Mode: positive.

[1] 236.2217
55.054 <32%> [C4H7+]; 56.050 <32%>; 57.070 <58%> [C4H9+]; 83.086 <10%> [C6H11+]; 89.060 <99%>
101.096 <47%> [C6H13O+]; 104.070 <100%>; 105.073 <15%>; 107.070 <39%> [C4H11O3+]; 133.104 <16%>
145.122 <34%>; 163.133 <25%> [C8H19O3+]; 171.120 <10%>; 219.195 <59%> [C12H27O3+]
Call: Composition C12H30NO3+; not identified further. Retention time: 428 s.

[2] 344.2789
55.054 <58%> [C4H7+]; 67.054 <30%> [C5H7+]; 71.086 <87%> [C5H11+]; 81.070 <31%> [C6H9+]; 83.085 <33%> [C6H11+]
93.070 <36%> [C7H9+]; 97.101 <75%> [C7H13+]; 99.080 <59%> [C6H11O+]; 107.086 <41%> [C8H11+]; 125.096 <80%> [C8H13O+]
203.128 <100%> [C10H19O4+]; 277.216 <78%> [C18H29O2+]; 309.242 <56%> [C19H33O3+]; 327.078 <33%>
Call: Composition C19H38NO4+; not identified further. Retention time: 436 s.

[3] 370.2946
67.054 <17%> [C5H7+]; 69.070 <12%> [C5H9+]; 71.086 <16%> [C5H11+]; 81.070 <16%> [C6H9+]; 93.070 <11%> [C7H9+]
95.086 <14%> [C7H11+]; 99.080 <13%> [C6H11O+]; 107.085 <8%> [C8H11+]; 109.065 <9%> [C7H9O+]; 121.101 <9%> [C9H13+]
165.127 <33%> [C11H17O+]; 261.221 <19%> [C18H29O+]; 289.216 <49%> [C19H29O2+]; 307.226 <100%> [C19H31O3+]
Call: Composition C21H40NO4+; not identified further. Retention time: 429 s.

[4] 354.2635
59.049 <6%> [C3H7O+]; 67.054 <4%>; 71.085 <6%> [C5H11+]; 79.054 <3%>; 81.034 <3%>
81.070 <3%>; 103.075 <11%> [C5H11O2+]; 105.070 <3%>; 123.044 <4%> [C7H7O2+]; 193.122 <100%> [C12H17O2+]
204.171 <3%>; 246.893 <3%>; 291.195 <19%> [C18H27O3+]; 309.207 <3%>
Call: Composition C20H36NO4+; not identified further. Retention time: 431 s.

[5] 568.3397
60.081 <19%> [C3H10N+]; 67.054 <2%>; 71.073 <7%>; 79.054 <3%>; 86.096 <58%> [C5H12N+]
98.984 <4%>; 104.107 <100%> [C5H14NO+]; 125.000 <29%> [C2H6O4P+]; 184.073 <89%> [C5H15NO4P+]; 550.328 <7%> [C30H49NO6P+]
568.339 <27%> [C30H51NO7P+ (precursor)]
Call: Lipid: LPC 22:6 (C30H50NO7P, [M+H]+). Retention time: 438 s.

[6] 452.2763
55.055 <12%> [C4H7+]; 60.081 <19%> [C3H10N+]; 62.060 <13%> [C2H8NO+]; 69.070 <12%> [C5H9+]; 71.073 <13%>
83.086 <11%> [C6H11+]; 86.096 <87%> [C5H12N+]; 98.984 <11%> [H4O4P+]; 104.107 <100%> [C5H14NO+]; 125.000 <61%> [C2H6O4P+]
181.026 <16%> [C5H10O5P+]; 184.073 <37%> [C5H15NO4P+]; 240.101 <8%>; 311.258 <46%> [C19H35O3+]
Call: Composition C21H43NO7P+; not identified further. Retention time: 428 s.

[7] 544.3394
60.081 <7%> [C3H10N+]; 71.073 <3%>; 86.096 <32%> [C5H12N+]; 98.984 <3%>; 104.107 <5%> [C5H14NO+]
125.000 <22%> [C2H6O4P+]; 184.073 <100%> [C5H15NO4P+]; 544.339 <4%> [C28H51NO7P+ (precursor)]
Call: Fragments are those of a lysophosphatidylcholine. Mass fits LPC 20:4, C28H50NO7P, as [M+H]+. Retention time: 434 s.

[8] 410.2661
55.054 <12%> [C4H7+]; 56.050 <7%> [C3H6N+]; 57.070 <6%> [C4H9+]; 69.070 <10%> [C5H9+]; 81.070 <6%> [C6H9+]
83.085 <8%> [C6H11+]; 84.081 <24%> [C5H10N+]; 91.069 <7%>; 155.010 <15%> [C3H8O5P+]; 238.253 <100%> [C16H32N+]
256.263 <46%> [C16H34NO+]; 336.229 <6%> [C16H35NO4P+]; 392.257 <32%> [C19H39NO5P+]; 410.266 <64%> [C19H41NO6P+ (precursor)]
Call: Lipid LPE O-14:1 (C19H40NO6P, [M+H]+); chains and positions are not fixed. Retention time: 429 s.

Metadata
Species: Mus musculus
Acquired on: Q Exactive
Preparation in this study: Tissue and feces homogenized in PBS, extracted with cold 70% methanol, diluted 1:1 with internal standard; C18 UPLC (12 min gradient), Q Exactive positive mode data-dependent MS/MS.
Material: cecum
Genotype: Baat knockout
Extract: 70% methanol
Project: BAAT knockout mouse metabolome
